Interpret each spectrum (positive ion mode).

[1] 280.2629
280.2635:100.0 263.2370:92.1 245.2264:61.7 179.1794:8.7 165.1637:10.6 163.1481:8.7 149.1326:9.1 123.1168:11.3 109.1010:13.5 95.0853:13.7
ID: Ion formula C18H34NO+; adduct and structure open. Confidence 1.00. Observed at 495 s.
Annotated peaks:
95.0853: C7H11+
109.1010: C8H13+
123.1168: C9H15+
149.1326: C11H17+
163.1481: C12H19+
165.1637: C12H21+
179.1794: C13H23+
245.2264: C18H29+
263.2370: C18H31O+
280.2635: precursor

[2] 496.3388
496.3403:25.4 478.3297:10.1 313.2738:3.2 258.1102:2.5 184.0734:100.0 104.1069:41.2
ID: Level 3: LPC 16:0 | C24H50NO7P | [M+H]+. Observed at 502 s.
Annotated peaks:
104.1069: C5H14NO+
184.0734: C5H15NO4P+
478.3297: C24H49NO6P+
496.3403: precursor

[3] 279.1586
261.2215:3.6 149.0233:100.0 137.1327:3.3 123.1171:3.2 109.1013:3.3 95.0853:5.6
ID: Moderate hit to Dibutyl phthalate, CCCCOC(=O)c1ccccc1C(=O)OCCCC; C16H22O4 as [M+H]+. The formula is firmer than the structure. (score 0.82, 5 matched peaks). Observed at 526 s.
Annotated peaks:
95.0853: C7H11+
109.1013: C8H13+
123.1171: C9H15+
137.1327: C10H17+
149.0233: C8H5O3+

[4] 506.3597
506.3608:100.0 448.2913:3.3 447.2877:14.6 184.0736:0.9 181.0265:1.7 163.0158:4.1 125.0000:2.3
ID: Lipid LPC O-18:2 (C26H52NO6P, [M+H]+), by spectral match. Compound class: ether lysophosphatidylcholine. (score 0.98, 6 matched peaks). Observed at 546 s.
Annotated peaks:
125.0000: C2H6O4P+
163.0158: C5H8O4P+
181.0265: C5H10O5P+
184.0736: C5H15NO4P+
447.2877: C23H44O6P+
506.3608: precursor

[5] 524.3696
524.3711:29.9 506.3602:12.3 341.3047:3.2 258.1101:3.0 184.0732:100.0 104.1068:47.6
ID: Fragments are those of a lysophosphatidylcholine. Mass fits LPC 18:0, C26H54NO7P, as [M+H]+. Observed at 547 s.
Annotated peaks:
104.1068: C5H14NO+
184.0732: C5H15NO4P+
506.3602: C26H53NO6P+
524.3711: precursor

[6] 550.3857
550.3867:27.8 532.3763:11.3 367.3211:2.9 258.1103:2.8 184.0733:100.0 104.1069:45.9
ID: [M+H]+ of LPC 20:1, C28H56NO7P (rule-based lipid annotation). Double-bond position and branching are not determined. Observed at 555 s.
Annotated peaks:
104.1069: C5H14NO+
184.0733: C5H15NO4P+
532.3763: C28H55NO6P+
550.3867: precursor

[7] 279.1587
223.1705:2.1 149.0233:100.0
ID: Likely formula C16H22O4 ([M+H]+, ion C16H23O4+). Likely class: Benzene and substituted derivatives. Confidence 0.90. Observed at 580 s.
Annotated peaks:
149.0233: C8H5O3+
Possible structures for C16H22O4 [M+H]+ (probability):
Diisobutyl phthalate, CC(C)COC(=O)c1ccccc1C(=O)OCC(C)C, p=0.29
Dibutyl phthalate, CCCCOC(=O)c1ccccc1C(=O)OCCCC, p=0.08
Octyl hydrogen phthalate, CCCCCCCCOC(=O)c1ccccc1C(=O)O, p=0.07
none of these, p=0.56

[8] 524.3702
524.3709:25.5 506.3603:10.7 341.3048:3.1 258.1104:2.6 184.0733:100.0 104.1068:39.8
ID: lysophosphatidylcholine; LPC 18:0; C26H54NO7P; [M+H]+. The spectrum gives chain length, not branching or attachment site. Observed at 589 s.
Annotated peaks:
104.1068: C5H14NO+
184.0733: C5H15NO4P+
506.3603: C26H53NO6P+
524.3709: precursor

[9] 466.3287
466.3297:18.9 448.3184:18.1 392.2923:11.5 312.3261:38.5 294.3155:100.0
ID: Likely formula C23H48NO6P ([M+H]+, ion C23H49NO6P+). Confidence 0.98. Observed at 597 s.
Annotated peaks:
294.3155: C20H40N+
312.3261: C20H42NO+
392.2923: C20H43NO4P+
448.3184: C23H47NO5P+
466.3297: precursor

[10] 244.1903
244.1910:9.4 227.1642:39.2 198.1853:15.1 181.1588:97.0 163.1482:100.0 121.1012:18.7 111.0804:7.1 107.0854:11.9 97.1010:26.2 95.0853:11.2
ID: Ion formula C13H26NO3+; adduct and structure open. Confidence 1.00. Observed at 618 s.
Annotated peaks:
95.0853: C7H11+
97.1010: C7H13+
107.0854: C8H11+
111.0804: C7H11O+
121.1012: C9H13+
163.1482: C12H19+
181.1588: C12H21O+
198.1853: C12H24NO+
227.1642: C13H23O3+
244.1910: precursor

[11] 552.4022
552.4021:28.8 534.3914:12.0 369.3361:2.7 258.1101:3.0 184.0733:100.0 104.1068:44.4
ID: lysophosphatidylcholine; LPC 20:0; C28H58NO7P; [M+H]+. Observed at 662 s.
Annotated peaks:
104.1068: C5H14NO+
184.0733: C5H15NO4P+
534.3914: C28H57NO6P+
552.4021: precursor

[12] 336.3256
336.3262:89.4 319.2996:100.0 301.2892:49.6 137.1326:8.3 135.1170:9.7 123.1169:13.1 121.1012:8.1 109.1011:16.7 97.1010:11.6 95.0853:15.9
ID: Ion formula C22H42NO+; adduct and structure open. Confidence 0.99. Observed at 714 s.
Annotated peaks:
95.0853: C7H11+
97.1010: C7H13+
109.1011: C8H13+
121.1012: C9H13+
123.1169: C9H15+
135.1170: C10H15+
137.1326: C10H17+
301.2892: C22H37+
319.2996: C22H39O+
336.3262: precursor

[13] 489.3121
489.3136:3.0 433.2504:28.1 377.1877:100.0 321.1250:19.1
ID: Likely formula C29H45O4P ([M+H]+, ion C29H46O4P+). Confidence 0.92. Observed at 759 s.
Annotated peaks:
321.1250: C17H22O4P+
377.1877: C21H30O4P+
433.2504: C25H38O4P+
489.3136: precursor
Possible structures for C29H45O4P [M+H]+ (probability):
bis(2,4-ditert-butylphenyl) methyl phosphate, COP(=O)(Oc1ccc(C(C)(C)C)cc1C(C)(C)C)Oc1ccc(C(C)(C)C)cc1C(C)(C)C, p=0.37
none of these, p=0.63

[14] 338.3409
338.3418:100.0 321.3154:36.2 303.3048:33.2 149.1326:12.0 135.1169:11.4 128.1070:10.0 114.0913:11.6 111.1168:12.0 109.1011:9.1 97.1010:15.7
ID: FA 22:1 amide, C22H43NO, [M+H]+ (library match). (fatty acid amide). Observed at 834 s.
Annotated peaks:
97.1010: C7H13+
109.1011: C8H13+
111.1168: C8H15+
114.0913: C6H12NO+
128.1070: C7H14NO+
135.1169: C10H15+
149.1326: C11H17+
303.3048: C22H39+
321.3154: C22H41O+
338.3418: precursor

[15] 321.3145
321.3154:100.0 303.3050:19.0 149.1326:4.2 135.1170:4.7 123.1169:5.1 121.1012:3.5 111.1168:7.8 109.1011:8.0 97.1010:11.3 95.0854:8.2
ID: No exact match. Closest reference: Lactobacillic acid, CCCCCCC1CC1CCCCCCCCCC(=O)O ([M+H-H2O]+ 279.2682), shifted by +42.0470 (+C3H6). Ion formula C22H41O+. May be an in-source fragment of scan 14. Observed at 835 s.
Annotated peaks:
95.0854: C7H11+
97.1010: C7H13+
109.1011: C8H13+
111.1168: C8H15+
121.1012: C9H13+
123.1169: C9H15+
135.1170: C10H15+
149.1326: C11H17+
303.3050: C22H39+
321.3154: precursor

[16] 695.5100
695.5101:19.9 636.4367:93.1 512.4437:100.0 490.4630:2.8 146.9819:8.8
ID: Likely formula C37H73N2O6P ([M+Na]+, ion C37H73N2NaO6P+). Confidence 0.99. Observed at 838 s.
Annotated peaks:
146.9819: C2H5NaO4P+
512.4437: C32H59NNaO2+
636.4367: C34H64NNaO6P+
695.5101: precursor

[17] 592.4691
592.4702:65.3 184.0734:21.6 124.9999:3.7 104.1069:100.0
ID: Lipid LPC O-24:1 (C32H66NO6P, [M+H]+); chains and positions are not fixed. Confidence 0.94. Observed at 873 s.
Annotated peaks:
104.1069: C5H14NO+
184.0734: C5H15NO4P+
592.4702: precursor

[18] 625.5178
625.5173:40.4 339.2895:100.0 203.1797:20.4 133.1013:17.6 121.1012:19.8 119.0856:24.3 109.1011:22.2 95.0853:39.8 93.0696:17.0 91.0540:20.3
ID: Likely formula C41H70O5 ([M+H-H2O]+, ion C41H69O4+). Likely class: Glycerolipids. Confidence 0.98. Observed at 924 s.
Annotated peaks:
91.0540: C7H7+
93.0696: C7H9+
95.0853: C7H11+
109.1011: C8H13+
119.0856: C9H11+
121.1012: C9H13+
133.1013: C10H13+
203.1797: C15H23+
339.2895: C21H39O3+
625.5173: precursor

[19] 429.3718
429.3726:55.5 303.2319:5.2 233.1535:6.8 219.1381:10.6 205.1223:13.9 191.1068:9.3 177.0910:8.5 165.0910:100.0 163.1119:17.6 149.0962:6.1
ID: Ion formula C29H49O2+; adduct and structure open. Likely class: Prenol lipids. Confidence 0.99. Observed at 954 s.
Annotated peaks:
149.0962: C10H13O+
163.1119: C11H15O+
165.0910: C10H13O2+
177.0910: C11H13O2+
191.1068: C12H15O2+
205.1223: C13H17O2+
219.1381: C14H19O2+
233.1535: C15H21O2+
303.2319: C20H31O2+
429.3726: precursor

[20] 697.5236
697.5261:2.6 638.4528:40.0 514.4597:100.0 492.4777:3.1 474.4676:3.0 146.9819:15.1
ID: Lipid SM 32:1;O2 (C37H75N2O6P, [M+Na]+); chains and positions are not fixed. Confidence 0.97. Observed at 956 s.
Annotated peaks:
146.9819: C2H5NaO4P+
514.4597: C32H61NNaO2+
638.4528: C34H66NNaO6P+
697.5261: precursor

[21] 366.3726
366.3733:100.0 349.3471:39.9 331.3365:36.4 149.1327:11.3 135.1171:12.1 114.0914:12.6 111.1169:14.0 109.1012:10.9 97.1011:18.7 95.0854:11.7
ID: Likely formula C24H47NO ([M+H]+, ion C24H48NO+). Likely class: Fatty Acyls. Confidence 0.98. Observed at 983 s.
Annotated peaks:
95.0854: C7H11+
97.1011: C7H13+
109.1012: C8H13+
111.1169: C8H15+
114.0914: C6H12NO+
135.1171: C10H15+
149.1327: C11H17+
331.3365: C24H43+
349.3471: C24H45O+
366.3733: precursor

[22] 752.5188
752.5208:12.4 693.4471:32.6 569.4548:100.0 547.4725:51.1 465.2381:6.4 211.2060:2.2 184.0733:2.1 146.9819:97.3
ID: Likely formula C40H76NO8P ([M+Na]+, ion C40H76NNaO8P+). Likely class: Glycerophospholipids. Confidence 0.99. Observed at 1007 s.
Annotated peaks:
146.9819: C2H5NaO4P+
465.2381: C23H39NaO6P+
547.4725: C35H63O4+
693.4471: C37H67NaO8P+
752.5208: precursor

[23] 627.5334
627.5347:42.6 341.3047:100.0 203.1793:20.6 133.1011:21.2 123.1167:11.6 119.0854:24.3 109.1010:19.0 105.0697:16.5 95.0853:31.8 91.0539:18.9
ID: Ion formula C41H71O4+; adduct and structure open. Likely class: Glycerolipids. Confidence 0.96. Observed at 1018 s.
Annotated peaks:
91.0539: C7H7+
95.0853: C7H11+
105.0697: C8H9+
109.1010: C8H13+
119.0854: C9H11+
123.1167: C9H15+
133.1011: C10H13+
203.1793: C15H23+
341.3047: C21H41O3+
627.5347: precursor

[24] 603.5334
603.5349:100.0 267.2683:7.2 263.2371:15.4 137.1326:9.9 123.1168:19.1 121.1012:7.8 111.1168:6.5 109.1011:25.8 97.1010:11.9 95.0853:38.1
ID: Likely formula C39H72O5 ([M+H-H2O]+, ion C39H71O4+). Likely class: Glycerolipids. Confidence 0.92. Observed at 1030 s.
Annotated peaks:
95.0853: C7H11+
97.1010: C7H13+
109.1011: C8H13+
111.1168: C8H15+
121.1012: C9H13+
123.1168: C9H15+
137.1326: C10H17+
263.2371: C18H31O+
267.2683: C18H35O+
603.5349: precursor

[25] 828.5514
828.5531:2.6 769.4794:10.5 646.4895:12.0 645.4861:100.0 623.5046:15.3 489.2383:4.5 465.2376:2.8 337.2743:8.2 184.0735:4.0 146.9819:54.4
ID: Likely formula C46H80NO8P ([M+Na]+, ion C46H80NNaO8P+). Confidence 0.99. Observed at 1035 s.
Annotated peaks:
146.9819: C2H5NaO4P+
337.2743: C21H37O3+
489.2383: C25H39NaO6P+
623.5046: C41H67O4+
769.4794: C43H71NaO8P+
828.5531: precursor

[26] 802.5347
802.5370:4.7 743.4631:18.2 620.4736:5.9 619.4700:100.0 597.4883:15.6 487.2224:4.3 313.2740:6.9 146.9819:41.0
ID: Likely formula C44H78NO8P ([M+Na]+, ion C44H78NNaO8P+). Likely class: Glycerophospholipids. Confidence 0.99. Observed at 1038 s.
Annotated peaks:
146.9819: C2H5NaO4P+
313.2740: C19H37O3+
487.2224: C25H37NaO6P+
597.4883: C39H65O4+
743.4631: C41H69NaO8P+
802.5370: precursor

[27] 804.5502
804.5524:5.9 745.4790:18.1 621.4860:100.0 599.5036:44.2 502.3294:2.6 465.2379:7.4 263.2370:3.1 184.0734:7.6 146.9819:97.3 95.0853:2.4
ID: Likely formula C44H80NO8P ([M+Na]+, ion C44H80NNaO8P+). Confidence 0.94. Observed at 1063 s.
Annotated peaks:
146.9819: C2H5NaO4P+
465.2379: C23H39NaO6P+
599.5036: C39H67O4+
745.4790: C41H71NaO8P+
804.5524: precursor

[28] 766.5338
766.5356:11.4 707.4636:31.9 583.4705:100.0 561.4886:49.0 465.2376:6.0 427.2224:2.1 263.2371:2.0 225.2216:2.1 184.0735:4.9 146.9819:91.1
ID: Likely formula C41H78NO8P ([M+Na]+, ion C41H78NNaO8P+). Likely class: Glycerophospholipids. Confidence 0.99. Observed at 1075 s.
Annotated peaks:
146.9819: C2H5NaO4P+
465.2376: C23H39NaO6P+
561.4886: C36H65O4+
707.4636: C38H69NaO8P+
766.5356: precursor

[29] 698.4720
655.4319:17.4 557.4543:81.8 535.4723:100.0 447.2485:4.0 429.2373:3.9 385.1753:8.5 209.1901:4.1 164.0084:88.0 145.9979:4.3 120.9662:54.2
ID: Likely formula C36H70NO8P ([M+Na]+, ion C36H70NNaO8P+). Likely class: Glycerophospholipids. Confidence 0.99. Observed at 1083 s.
Annotated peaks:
145.9979: C2H6NNaO3P+
164.0084: C2H8NNaO4P+
209.1901: C14H25O+
385.1753: C17H31NaO6P+
447.2485: C20H41NaO7P+
535.4723: C34H63O4+
557.4543: C34H62NaO4+
655.4319: C34H65NaO8P+

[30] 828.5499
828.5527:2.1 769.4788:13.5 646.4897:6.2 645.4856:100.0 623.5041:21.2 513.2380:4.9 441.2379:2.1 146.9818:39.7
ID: Likely formula C46H80NO8P ([M+Na]+, ion C46H80NNaO8P+). Likely class: Glycerophospholipids. Confidence 0.98. Observed at 1088 s.
Annotated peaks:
146.9818: C2H5NaO4P+
513.2380: C27H39NaO6P+
623.5041: C41H67O4+
769.4788: C43H71NaO8P+
828.5527: precursor

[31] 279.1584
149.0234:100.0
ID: Likely formula C16H22O4 ([M+H]+, ion C16H23O4+). Likely class: Benzene and substituted derivatives. Confidence 0.95. Observed at 1106 s.
Annotated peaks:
149.0234: C8H5O3+
Possible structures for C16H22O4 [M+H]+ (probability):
Dibutyl phthalate, CCCCOC(=O)c1ccccc1C(=O)OCCCC, p=0.29
Diisobutyl phthalate, CC(C)COC(=O)c1ccccc1C(=O)OCC(C)C, p=0.07
Octyl hydrogen phthalate, CCCCCCCCOC(=O)c1ccccc1C(=O)O, p=0.06
none of these, p=0.58

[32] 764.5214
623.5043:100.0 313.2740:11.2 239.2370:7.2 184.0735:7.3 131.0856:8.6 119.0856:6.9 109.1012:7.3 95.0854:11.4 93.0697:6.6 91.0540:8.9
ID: Ion formula C43H75NO8P+; adduct and structure open. Confidence 1.00. Observed at 1119 s.
Annotated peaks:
91.0540: C7H7+
93.0697: C7H9+
95.0854: C7H11+
109.1012: C8H13+
119.0856: C9H11+
131.0856: C10H11+
184.0735: C5H15NO4P+
239.2370: C16H31O+
313.2740: C19H37O3+
623.5043: C41H67O4+

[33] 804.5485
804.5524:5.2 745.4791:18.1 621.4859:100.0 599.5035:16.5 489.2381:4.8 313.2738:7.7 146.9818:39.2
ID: Likely formula C44H80NO8P ([M+Na]+, ion C44H80NNaO8P+). Confidence 0.95. Observed at 1129 s.
Annotated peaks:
146.9818: C2H5NaO4P+
313.2738: C19H37O3+
489.2381: C25H39NaO6P+
599.5035: C39H67O4+
745.4791: C41H71NaO8P+
804.5524: precursor

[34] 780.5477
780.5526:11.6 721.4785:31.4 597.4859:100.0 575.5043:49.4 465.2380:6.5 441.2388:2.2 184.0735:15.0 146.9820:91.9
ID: Likely formula C42H80NO8P ([M+Na]+, ion C42H80NNaO8P+). Likely class: Glycerophospholipids. Confidence 0.96. Observed at 1144 s.
Annotated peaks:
146.9820: C2H5NaO4P+
465.2380: C23H39NaO6P+
575.5043: C37H67O4+
721.4785: C39H71NaO8P+
780.5526: precursor

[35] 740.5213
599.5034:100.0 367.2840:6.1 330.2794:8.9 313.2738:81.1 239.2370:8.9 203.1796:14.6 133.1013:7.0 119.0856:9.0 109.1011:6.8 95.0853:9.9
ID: Lipid: PE 36:4 (C41H74NO8P, [M+H]+). Observed at 1147 s.
Annotated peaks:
95.0853: C7H11+
109.1011: C8H13+
119.0856: C9H11+
133.1013: C10H13+
203.1796: C15H23+
239.2370: C16H31O+
313.2738: C19H37O3+
330.2794: C22H36NO+
367.2840: C22H39O4+
599.5034: C39H67O4+

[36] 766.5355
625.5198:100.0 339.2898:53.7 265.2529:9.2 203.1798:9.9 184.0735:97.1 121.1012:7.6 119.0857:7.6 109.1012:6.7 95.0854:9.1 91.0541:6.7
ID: Ion formula C43H77NO8P+; adduct and structure open. Likely class: Glycerophospholipids. Confidence 1.00. Observed at 1158 s.
Annotated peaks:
91.0541: C7H7+
95.0854: C7H11+
109.1012: C8H13+
119.0857: C9H11+
121.1012: C9H13+
184.0735: C5H15NO4P+
203.1798: C15H23+
265.2529: C18H33O+
339.2898: C21H39O3+
625.5198: C41H69O4+

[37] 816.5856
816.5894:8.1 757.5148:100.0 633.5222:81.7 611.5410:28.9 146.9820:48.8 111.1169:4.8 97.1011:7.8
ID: Likely formula C46H84NO7P ([M+Na]+, ion C46H84NNaO7P+). Likely class: Glycerophospholipids. Confidence 0.95. Observed at 1204 s.
Annotated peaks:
97.1011: C7H13+
111.1169: C8H15+
146.9820: C2H5NaO4P+
611.5410: C41H71O3+
757.5148: C43H75NaO7P+
816.5894: precursor

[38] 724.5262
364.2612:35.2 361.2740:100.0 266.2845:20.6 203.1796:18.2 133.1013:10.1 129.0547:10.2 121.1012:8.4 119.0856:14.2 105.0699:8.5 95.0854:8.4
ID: Ion formula C41H75NO7P+; adduct and structure open. Confidence 1.00. Observed at 1205 s.
Annotated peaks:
95.0854: C7H11+
105.0699: C8H9+
119.0856: C9H11+
121.1012: C9H13+
129.0547: C6H9O3+
133.1013: C10H13+
203.1796: C15H23+
266.2845: C18H36N+
361.2740: C23H37O3+
364.2612: C18H39NO4P+

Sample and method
Organism or sample type: Homo sapiens
MS platform: LTQ Velos ETD
Preparation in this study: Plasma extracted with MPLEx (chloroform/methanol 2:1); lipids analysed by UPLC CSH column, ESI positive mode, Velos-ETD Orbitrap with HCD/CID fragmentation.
Method: LC-MS/MS lipidomics, positive mode
Clinical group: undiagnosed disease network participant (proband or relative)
Material: blood plasma
Data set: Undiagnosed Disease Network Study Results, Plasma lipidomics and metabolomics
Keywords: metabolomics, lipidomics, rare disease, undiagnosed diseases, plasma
